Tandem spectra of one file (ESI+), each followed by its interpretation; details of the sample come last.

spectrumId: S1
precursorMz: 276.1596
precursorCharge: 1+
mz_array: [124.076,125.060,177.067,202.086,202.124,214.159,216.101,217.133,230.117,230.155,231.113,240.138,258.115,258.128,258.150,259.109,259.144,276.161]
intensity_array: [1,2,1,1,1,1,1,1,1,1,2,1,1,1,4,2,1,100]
annotation: ["C7H10NO+","C7H9O2+",null,"C12H12NO2+","C13H16NO+","C15H20N+",null,null,"C14H16NO2+","C15H20NO+",null,null,null,null,"C16H20NO2+",null,null,"C16H22NO3+ (precursor)"]
ID: Ion formula C16H22NO3+; adduct and structure open. Confidence 0.99. RT 2.2 min.

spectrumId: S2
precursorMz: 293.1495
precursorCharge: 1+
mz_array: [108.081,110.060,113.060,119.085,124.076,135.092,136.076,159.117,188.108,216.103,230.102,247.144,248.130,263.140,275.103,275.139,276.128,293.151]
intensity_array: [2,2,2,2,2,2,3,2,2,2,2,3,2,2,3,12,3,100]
annotation: ["C7H10N+","C6H8NO+","C6H9O2+","C9H11+","C7H10NO+","C8H11N2+","C8H10NO+","C12H15+","C12H14NO+","C13H14NO2+",null,null,"C14H18NO3+","C14H19N2O3+",null,"C15H19N2O3+",null,"C15H21N2O4+ (precursor)"]
ID: Ion formula C15H21N2O4+; adduct and structure open. Confidence 0.94. RT 2.2 min.
Ranked candidates for C15H20N2O4 [M+H]+: Epiderstatin, CC1CC(C)C(O)=NC1=CC(=O)CC1CC(=O)N=C(O)C1: 21%; Bripiodionen, CC(C)C1OC(=C2C(=O)C(CC(N)=O)N=C2O)C=CC1C: 19%; CC12C(=O)N3CCCN4C(=O)C1(C)C1(C)C4(O)OC3C21C: 4%; other: 56%

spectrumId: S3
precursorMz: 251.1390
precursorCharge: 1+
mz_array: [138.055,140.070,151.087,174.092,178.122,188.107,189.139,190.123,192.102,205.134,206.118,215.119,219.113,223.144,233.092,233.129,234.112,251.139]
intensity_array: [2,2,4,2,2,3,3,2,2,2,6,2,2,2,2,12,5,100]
annotation: ["C7H8NO2+","C7H10NO2+","C8H11N2O+","C11H12NO+","C11H16NO+","C12H14NO+","C12H17N2+","C12H16NO+","C11H14NO2+","C12H17N2O+","C12H16NO2+","C13H15N2O+","C12H15N2O2+","C12H19N2O2+",null,"C13H17N2O2+",null,"C13H19N2O3+ (precursor)"]
ID: Ion formula C13H19N2O3+; adduct and structure open. Confidence 1.00. RT 2.2 min.

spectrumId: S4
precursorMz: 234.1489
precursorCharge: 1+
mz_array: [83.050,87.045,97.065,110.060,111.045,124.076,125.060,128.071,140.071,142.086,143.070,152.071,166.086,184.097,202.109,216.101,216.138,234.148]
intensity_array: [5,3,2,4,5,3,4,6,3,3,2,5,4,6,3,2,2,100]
annotation: ["C5H7O+","C4H7O2+","C6H9O+","C6H8NO+","C6H7O2+","C7H10NO+","C7H9O2+","C6H10NO2+","C7H10NO2+","C7H12NO2+",null,"C8H10NO2+","C9H12NO2+",null,null,null,null,"C14H20NO2+ (precursor)"]
ID: Ion formula C14H20NO2+; adduct and structure open. Confidence 1.00. RT 2.2 min.

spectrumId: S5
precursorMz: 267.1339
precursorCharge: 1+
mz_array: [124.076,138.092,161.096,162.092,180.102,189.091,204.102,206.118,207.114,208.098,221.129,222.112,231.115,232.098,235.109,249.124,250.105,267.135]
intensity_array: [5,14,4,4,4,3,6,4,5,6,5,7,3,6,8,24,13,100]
annotation: ["C7H10NO+","C8H12NO+","C11H13O+","C10H12NO+","C10H14NO2+","C12H13O2+","C12H14NO2+","C12H16NO2+","C11H15N2O2+","C11H14NO3+","C12H17N2O2+",null,null,"C13H14NO3+","C12H15N2O3+","C13H17N2O3+",null,"C13H19N2O4+ (precursor)"]
ID: Ion formula C13H19N2O4+; adduct and structure open. Confidence 0.97. RT 2.1 min.

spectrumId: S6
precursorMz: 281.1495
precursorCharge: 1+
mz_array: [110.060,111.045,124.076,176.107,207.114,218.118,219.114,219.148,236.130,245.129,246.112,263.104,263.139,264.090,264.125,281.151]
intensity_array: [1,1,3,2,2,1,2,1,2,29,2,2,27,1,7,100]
annotation: ["C6H8NO+","C6H7O2+","C7H10NO+","C11H14NO+","C11H15N2O2+","C13H16NO2+","C12H15N2O2+",null,null,"C14H17N2O2+","C14H16NO3+",null,"C14H19N2O3+",null,"C14H18NO4+","C14H21N2O4+ (precursor)"]
ID: Ion formula C14H21N2O4+; adduct and structure open. Confidence 0.99. RT 2.2 min.
Ranked candidates for C14H20N2O4 [M+H]+: NCCCC(NC(Cc1ccccc1)C(=O)O)C(=O)O: 15%; 2,5-bis(propylamino)terephthalic acid, CCCNc1cc(C(=O)O)c(NCCC)cc1C(=O)O: 9%; other: 76%

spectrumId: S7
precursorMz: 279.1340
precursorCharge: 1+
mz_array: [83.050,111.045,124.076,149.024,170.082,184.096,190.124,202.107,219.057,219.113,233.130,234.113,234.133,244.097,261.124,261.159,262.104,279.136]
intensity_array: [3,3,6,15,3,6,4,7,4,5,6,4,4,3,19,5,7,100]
annotation: ["C5H7O+","C6H7O2+","C7H10NO+","C8H5O3+","C8H12NO3+",null,"C12H16NO+",null,null,"C12H15N2O2+",null,"C13H16NO3+",null,"C14H14NO3+","C14H17N2O3+",null,null,"C14H19N2O4+ (precursor)"]
ID: Ion formula C14H19N2O4+; adduct and structure open. Confidence 0.91. RT 2.2 min.

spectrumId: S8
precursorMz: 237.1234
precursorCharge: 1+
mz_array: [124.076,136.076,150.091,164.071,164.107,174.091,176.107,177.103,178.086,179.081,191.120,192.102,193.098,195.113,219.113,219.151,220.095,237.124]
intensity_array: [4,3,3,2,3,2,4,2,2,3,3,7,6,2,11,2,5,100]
annotation: ["C7H10NO+","C8H10NO+","C9H12NO+","C9H10NO2+","C10H14NO+","C11H12NO+","C11H14NO+","C10H13N2O+","C10H12NO2+",null,null,"C11H14NO2+","C10H13N2O2+","C10H15N2O2+","C12H15N2O2+",null,null,"C12H17N2O3+ (precursor)"]
ID: Ion formula C12H17N2O3+; adduct and structure open. Confidence 0.99. RT 2.2 min.

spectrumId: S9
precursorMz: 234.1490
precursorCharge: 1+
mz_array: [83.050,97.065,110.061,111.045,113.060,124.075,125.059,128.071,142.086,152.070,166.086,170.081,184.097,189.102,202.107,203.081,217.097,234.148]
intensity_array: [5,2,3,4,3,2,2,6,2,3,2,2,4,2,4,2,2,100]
annotation: ["C5H7O+","C6H9O+","C6H8NO+","C6H7O2+","C6H9O2+","C7H10NO+","C7H9O2+","C6H10NO2+","C7H12NO2+","C8H10NO2+","C9H12NO2+",null,null,null,null,null,null,"C14H20NO2+ (precursor)"]
ID: Ion formula C14H20NO2+; adduct and structure open. Confidence 0.97. RT 2.1 min.

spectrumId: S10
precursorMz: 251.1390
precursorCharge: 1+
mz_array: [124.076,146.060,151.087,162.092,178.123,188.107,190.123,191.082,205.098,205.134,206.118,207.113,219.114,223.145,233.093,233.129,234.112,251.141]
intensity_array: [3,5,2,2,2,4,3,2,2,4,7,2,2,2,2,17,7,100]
annotation: ["C7H10NO+","C9H8NO+","C8H11N2O+","C10H12NO+","C11H16NO+","C12H14NO+","C12H16NO+","C10H11N2O2+","C11H13N2O2+","C12H17N2O+","C12H16NO2+","C11H15N2O2+","C12H15N2O2+","C12H19N2O2+",null,"C13H17N2O2+","C13H16NO3+","C13H19N2O3+ (precursor)"]
ID: Ion formula C13H19N2O3+; adduct and structure open. Confidence 0.99. RT 2.1 min.

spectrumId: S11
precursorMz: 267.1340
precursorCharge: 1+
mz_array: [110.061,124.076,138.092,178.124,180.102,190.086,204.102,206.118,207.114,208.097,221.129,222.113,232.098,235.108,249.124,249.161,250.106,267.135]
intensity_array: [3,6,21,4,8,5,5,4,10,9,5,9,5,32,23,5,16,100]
annotation: ["C6H8NO+","C7H10NO+","C8H12NO+","C11H16NO+","C10H14NO2+","C11H12NO2+","C12H14NO2+","C12H16NO2+","C11H15N2O2+","C11H14NO3+","C12H17N2O2+","C12H16NO3+","C13H14NO3+","C12H15N2O3+","C13H17N2O3+",null,null,"C13H19N2O4+ (precursor)"]
ID: Ion formula C13H19N2O4+; adduct and structure open. Confidence 0.97. RT 2.2 min.

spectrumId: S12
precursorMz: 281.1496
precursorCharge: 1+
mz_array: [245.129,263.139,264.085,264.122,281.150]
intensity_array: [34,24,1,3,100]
annotation: ["C14H17N2O2+","C14H19N2O3+",null,null,"C14H21N2O4+ (precursor)"]
ID: Ion formula C14H21N2O4+; adduct and structure open. Confidence 0.99. RT 2.1 min.
Ranked candidates for C14H20N2O4 [M+H]+: NCCCC(NC(Cc1ccccc1)C(=O)O)C(=O)O: 16%; 2,5-bis(propylamino)terephthalic acid, CCCNc1cc(C(=O)O)c(NCCC)cc1C(=O)O: 9%; other: 75%

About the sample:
Source given for the study: environmental samples
Instrument: Q Exactive
Study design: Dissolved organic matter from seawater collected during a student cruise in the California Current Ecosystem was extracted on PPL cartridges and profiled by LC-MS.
Material: seawater dissolved organic matter
Setting: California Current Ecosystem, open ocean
Extract: solid-phase extraction, PPL cartridge
Study: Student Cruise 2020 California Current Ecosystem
Keywords: DOM, Ocean, CCE
Accession: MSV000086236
